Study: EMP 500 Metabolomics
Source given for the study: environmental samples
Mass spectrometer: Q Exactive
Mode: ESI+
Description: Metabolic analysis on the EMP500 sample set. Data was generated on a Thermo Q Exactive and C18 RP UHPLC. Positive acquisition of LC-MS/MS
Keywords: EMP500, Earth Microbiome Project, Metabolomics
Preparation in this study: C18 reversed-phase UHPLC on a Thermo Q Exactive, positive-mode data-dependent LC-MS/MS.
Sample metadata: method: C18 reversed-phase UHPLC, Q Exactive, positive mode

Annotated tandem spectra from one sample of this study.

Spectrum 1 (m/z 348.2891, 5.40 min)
{348.290,100[C22H38NO2+ (precursor)] 218.190,18[C15H24N+] 232.206,12[C16H26N+] 290.211,12[C18H28NO2+ loss of C4H10] 150.128,10[C10H16N+] 206.190,10[C14H24N+] 304.226,10[C19H30NO2+ loss of C3H8] 278.211,8[C17H28NO2+ loss of C5H10] 291.215,6 219.194,6}
Annotation?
Tentative composition C22H38NO2+.

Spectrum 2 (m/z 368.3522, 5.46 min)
{88.112,100[C5H14N+] 350.342,30[C23H44NO+ loss of H2O] 71.086,18[C5H11+] 69.070,10[C5H9+] 226.217,9[C14H28NO+] 368.354,9[C23H46NO2+ (precursor)] 95.086,7[C7H11+] 81.070,7[C6H9+] 83.086,6[C6H11+] 97.101,6[C7H13+]}
Best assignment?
C23H46NO2+; most likely C23H45NO2 as [M+H]+. No structure assigned.

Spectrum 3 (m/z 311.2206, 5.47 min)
{169.122,100[C10H17O2+] 293.211,83[C18H29O3+ loss of H2O] 81.070,75[C6H9+] 95.086,73[C7H11+] 109.101,58[C8H13+] 67.055,54[C5H7+] 57.070,48[C4H9+] 279.232,45 123.117,30[C9H15+] 127.112,27}
Annotation?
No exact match. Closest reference: FA 18:2;O ([M+H-H2O]+ 279.2319), shifted by +31.9898 (+O2). That gives C18H31O4+. Suggests two more oxygens. The scaffold is a hypothesis.

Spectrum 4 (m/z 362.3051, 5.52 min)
{362.305,100[C23H40NO2+ (precursor)] 164.143,10[C11H18N+] 232.206,10[C16H26N+] 318.242,7[C20H32NO2+ loss of C3H8] 292.227,7[C18H30NO2+ loss of C5H10] 246.221,7[C17H28N+] 176.143,7[C12H18N+] 220.206,6[C15H26N+] 304.226,6[C19H30NO2+ loss of C4H10] 236.164,5[C14H22NO2+]}
Which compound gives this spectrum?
Ion formula C23H40NO2+; adduct and structure open.

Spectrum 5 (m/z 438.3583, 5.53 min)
{438.355,100[C26H48NO4+ (precursor)] 95.086,74[C7H11+] 420.347,71[C26H46NO3+ loss of H2O] 81.070,65[C6H9+] 57.070,64[C4H9+] 306.242,56[C19H32NO2+] 109.101,55[C8H13+] 69.070,50[C5H9+] 125.096,46[C8H13O+] 353.247,42}
What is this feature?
Tentative composition C26H48NO4+.

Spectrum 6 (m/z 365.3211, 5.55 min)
{365.321,100[C27H41+ (precursor)] 81.070,94[C6H9+] 347.295,68 95.086,67[C7H11+] 69.070,57[C5H9+] 159.117,56[C12H15+] 145.101,55[C11H13+] 157.101,53[C12H13+] 109.101,50[C8H13+] 107.086,47[C8H11+]}
Annotation?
Ion formula C27H41+; adduct and structure open. Class: Steroids and steroid derivatives.
Candidates for C27H44O2 [M+H-2H2O]+, with the chance of each: CC(C)=CCCC(C)C1CCC2C3C(O)C=C4CC(O)CCC4(C)C3CCC12C (0.09); cholesta-5,7-dien-3beta,25-diol, CC(CCCC(C)(C)O)C1CCC2C3=CC=C4CC(O)CCC4(C)C3CCC21C (0.04); none of these (0.87)

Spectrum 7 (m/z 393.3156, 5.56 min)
{69.070,100[C5H9+] 83.086,28[C6H11+] 267.174,26[C19H23O+] 375.305,24[C28H39+ loss of H2O] 95.086,23[C7H11+] 57.070,19[C4H9+] 227.143,19[C16H19O+] 249.164,17[C19H21+] 81.070,16[C6H9+] 109.101,15[C8H13+]}
Annotation?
Ion formula C28H41O+; adduct and structure open. Class: Steroids and steroid derivatives.

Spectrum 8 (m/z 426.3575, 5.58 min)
{265.252,100[C18H33O+] 99.080,76[C6H11O+] 71.086,54[C5H11+] 97.101,31[C7H13+] 83.086,28[C6H11+] 69.070,26[C5H9+] 95.086,26[C7H11+] 81.070,22[C6H9+] 247.242,21[C18H31+] 109.101,20[C8H13+]}
Best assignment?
Ion formula C25H48NO4+; adduct and structure open. Class: Fatty Acyls.

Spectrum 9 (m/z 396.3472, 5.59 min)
{396.347,100[C24H46NO3+ (precursor)] 378.337,16[C24H44NO2+ loss of H2O] 100.112,11[C6H14N+] 296.258,7[C18H34NO2+] 81.070,4[C6H9+] 278.247,4[C18H32NO+] 95.086,4[C7H11+] 86.096,3[C5H12N+] 83.086,2[C6H11+] 69.070,2[C5H9+]}
What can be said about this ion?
Ion formula C24H46NO3+; adduct and structure open. Class: Fatty Acyls.

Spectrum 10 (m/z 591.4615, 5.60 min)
{277.216,100[C18H29O2+] 81.070,96[C6H9+] 95.086,94[C7H11+] 67.055,71[C5H7+] 183.138,68[C11H19O2+] 109.101,63[C8H13+] 93.070,57[C7H9+] 279.232,52[C18H31O2+] 107.086,48[C8H11+] 97.101,45[C7H13+]}
What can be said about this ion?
Ion formula C36H63O6+; adduct and structure open.

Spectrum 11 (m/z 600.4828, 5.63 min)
{95.086,100[C7H11+] 81.070,88[C6H9+] 109.101,82[C8H13+] 67.055,75[C5H7+] 155.107,53[C9H15O2+] 69.070,52[C5H9+] 83.086,48[C6H11+] 293.210,48[C18H29O3+] 121.101,43 97.101,42[C7H13+]}
Best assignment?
Ion formula C34H66NO7+; adduct and structure open.

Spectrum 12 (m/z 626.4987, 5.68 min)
{279.231,100[C18H31O2+] 183.138,70[C11H19O2+] 81.070,55[C6H9+] 95.085,49[C7H11+] 109.101,39[C8H13+] 67.055,38[C5H7+] 277.216,28[C18H29O2+] 121.101,25 93.070,25[C7H9+] 293.210,23[C18H29O3+]}
Best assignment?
C36H68NO7+; most likely C36H64O7 as [M+NH4]+. No structure assigned. Class: Fatty Acyls.

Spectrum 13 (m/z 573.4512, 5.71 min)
{81.070,100[C6H9+] 95.086,94[C7H11+] 67.055,72[C5H7+] 93.070,61[C7H9+] 277.216,61[C18H29O2+] 109.101,56[C8H13+] 105.070,52[C8H9+] 69.070,50[C5H9+] 97.101,49[C7H13+] 121.101,43}
What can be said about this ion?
C36H61O5+ fits the precursor and fragments; [M+H]+ of C36H60O5. Structure not assigned.

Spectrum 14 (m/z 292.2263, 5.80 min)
{292.227,100[C18H30NO2+ (precursor)] 222.149,17[C13H20NO2+ loss of C5H10] 150.128,17[C10H16N+] 164.144,9[C11H18N+] 274.216,8[C18H28NO+ loss of H2O] 94.065,7[C6H8N+] 176.143,6[C12H18N+] 151.112,4[C10H15O+] 208.133,4[C12H18NO2+ loss of C6H12] 95.086,4[C7H11+]}
What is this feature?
Ion formula C18H30NO2+; adduct and structure open.

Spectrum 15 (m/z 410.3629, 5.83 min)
{410.363,100[C25H48NO3+ (precursor)] 69.070,14[C5H9+] 392.352,10[C25H46NO2+ loss of H2O] 72.081,7[C4H10N+] 81.070,6[C6H9+] 95.086,6[C7H11+] 109.101,6[C8H13+] 118.086,6[C5H12NO2+] 57.070,5[C4H9+] 83.086,4[C6H11+]}
What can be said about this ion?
C25H48NO3+; most likely C25H47NO3 as [M+H]+. No structure assigned.

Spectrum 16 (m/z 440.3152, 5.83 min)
{440.317,100[C28H42NO3+ (precursor)] 422.305,94[C28H40NO2+ loss of H2O] 408.290,93[C27H38NO2+ loss of CH4O] 69.070,39[C5H9+] 109.101,32[C8H13+] 95.086,26[C7H11+] 390.278,26[C27H36NO+ loss of CH6O2] 362.285,20[C26H36N+ loss of C2H6O3] 409.294,20 123.117,11[C9H15+]}
What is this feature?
Ion formula C28H42NO3+; adduct and structure open.

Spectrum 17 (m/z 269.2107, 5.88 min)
{155.106,100[C9H15O2+] 81.070,63[C6H9+] 95.085,58[C7H11+] 121.101,55 223.206,55[C15H27O+ loss of CH2O2] 205.196,54[C15H25+ loss of CH2O2 + H2O] 93.070,51[C7H9+] 57.070,48[C4H9+] 67.055,48[C5H7+] 109.101,43[C8H13+]}
Identity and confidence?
Level 3: related to the [M+H-H2O]+ ion of 8-hydroxy-8-(3-octyloxiran-2-yl)octanoic acid, CCCCCCCCC1OC1C(O)CCCCCCC(=O)O, with -C2H4 (-28.0313 Da). Ion formula C16H29O3+. The link is tentative.

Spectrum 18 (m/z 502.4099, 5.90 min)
{189.112,100[C9H17O4+] 203.128,32[C10H19O4+] 125.096,32[C8H13O+] 171.102,17[C9H15O3+] 97.101,17[C7H13+] 83.086,6[C6H11+] 153.091,5[C9H13O2+] 135.081,4[C9H11O+] 107.086,4[C8H11+] 190.115,4}
What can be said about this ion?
C28H56NO6+; most likely C28H52O6 as [M+NH4]+. No structure assigned. Class: Fatty Acyls.

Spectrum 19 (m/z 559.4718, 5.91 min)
{95.086,100[C7H11+] 81.070,92[C6H9+] 67.055,58[C5H7+] 277.216,45[C18H29O2+] 279.232,39[C18H31O2+] 109.101,38[C8H13+] 121.101,37 93.070,34[C7H9+] 69.070,34[C5H9+] 133.102,33[C10H13+]}
What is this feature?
Tentative composition C36H63O4+.

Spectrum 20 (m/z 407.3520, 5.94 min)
{73.029,100[C3H5O2+] 389.342,41[C26H45O2+ loss of H2O] 81.070,36[C6H9+] 95.086,35[C7H11+] 57.070,32[C4H9+] 71.086,26[C5H11+] 107.086,26[C8H11+] 151.096,25 109.101,22[C8H13+] 89.060,22}
Best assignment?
Ion formula C26H47O3+; adduct and structure open.

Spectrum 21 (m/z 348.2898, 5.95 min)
{348.290,100[C22H38NO2+ (precursor)] 278.211,11[C17H28NO2+ loss of C5H10] 206.191,9[C14H24N+] 150.128,6[C10H16N+] 292.228,2[C18H30NO2+ loss of C4H8] 271.134,2 72.061,1 141.089,1 87.954,1}
Best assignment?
Ion formula C22H38NO2+; adduct and structure open.

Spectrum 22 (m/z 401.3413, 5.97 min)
{401.342,100[C27H45O2+ (precursor)] 95.086,14[C7H11+] 81.070,13[C6H9+] 383.331,12[C27H43O+ loss of H2O] 175.112,9[C12H15O+] 365.321,8[C27H41+ loss of 2 H2O] 109.101,7[C8H13+] 159.117,6[C12H15+] 69.070,5[C5H9+] 135.117,5[C10H15+]}
What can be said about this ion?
C27H44O2, seen as [M+H]+. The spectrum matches 7-Oxocholesterol, CC(C)CCCC(C)C1CCC2C3C(=O)C=C4CC(O)CCC4(C)C3CCC12C (MSI level 2). Compound class: Lipids and lipid-like molecules / Steroids and steroid derivatives.

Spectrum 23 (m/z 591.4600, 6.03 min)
{277.216,100[C18H29O2+] 591.459,77[C36H63O6+ (precursor)] 81.070,28[C6H9+] 192.138,27 95.086,24[C7H11+] 109.101,22[C8H13+] 121.101,21 179.143,21[C12H19O+] 93.070,20[C7H9+] 335.220,20}
Annotation?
Ion formula C36H63O6+; adduct and structure open.

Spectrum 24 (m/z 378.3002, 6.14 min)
{378.301,100[C23H40NO3+ (precursor)] 73.029,29[C3H5O2+] 360.289,20[C23H38NO2+ loss of H2O] 94.065,18[C6H8N+] 150.128,15[C10H16N+] 57.070,8[C4H9+] 156.138,8[C9H18NO+] 164.144,8[C11H18N+] 89.060,7 292.227,7[C18H30NO2+ loss of C5H10O]}
Annotation?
Ion formula C23H40NO3+; adduct and structure open.

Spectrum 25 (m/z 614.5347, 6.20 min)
{279.232,100[C18H31O2+] 183.138,75[C11H19O2+] 81.070,38[C6H9+] 67.055,33[C5H7+] 297.241,31[C18H33O3+] 109.101,31[C8H13+] 95.086,30[C7H11+] 121.102,26 69.070,24[C5H9+] 277.217,21[C18H29O2+]}
What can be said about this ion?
Tentative composition C36H72NO6+.

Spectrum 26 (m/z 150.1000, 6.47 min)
{150.102,100 68.050,81[C4H6N+ loss of C2H7N2Na] 89.060,44 109.076,16[C6H9N2+ loss of H4NNa] 107.060,11 122.965,10 107.086,9 109.039,9 141.172,8 140.007,8}
Identity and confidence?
Ion formula C6H13N3Na+; adduct and structure open. This ion alone may not settle the call.

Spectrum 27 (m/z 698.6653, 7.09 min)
{282.279,100[C18H36NO+] 60.045,83[C2H6NO+] 264.268,47[C18H34N+] 680.653,33[C43H86NO4+ loss of H2O] 300.288,31[C18H38NO2+] 681.662,8 86.060,8[C4H8NO+] 252.269,8[C17H34N+] 95.086,7[C7H11+] 57.070,6[C4H9+]}
Which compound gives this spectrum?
C43H88NO5+; most likely C43H87NO5 as [M+H]+. No structure assigned. Class: Sphingolipids.

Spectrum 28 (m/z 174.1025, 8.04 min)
{135.092,100[C8H11N2+ loss of C2HN] 136.099,89 158.072,68[C9H8N3+ loss of CH4] 159.091,66 159.066,31 134.071,31[C7H8N3+ loss of C3H4] 107.967,31 136.087,23[C7H10N3+ loss of C3H2] 94.065,21[C6H8N+ loss of C4H4N2] 148.086,21[C8H10N3+ loss of C2H2]}
Best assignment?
Tentative composition C10H12N3+.
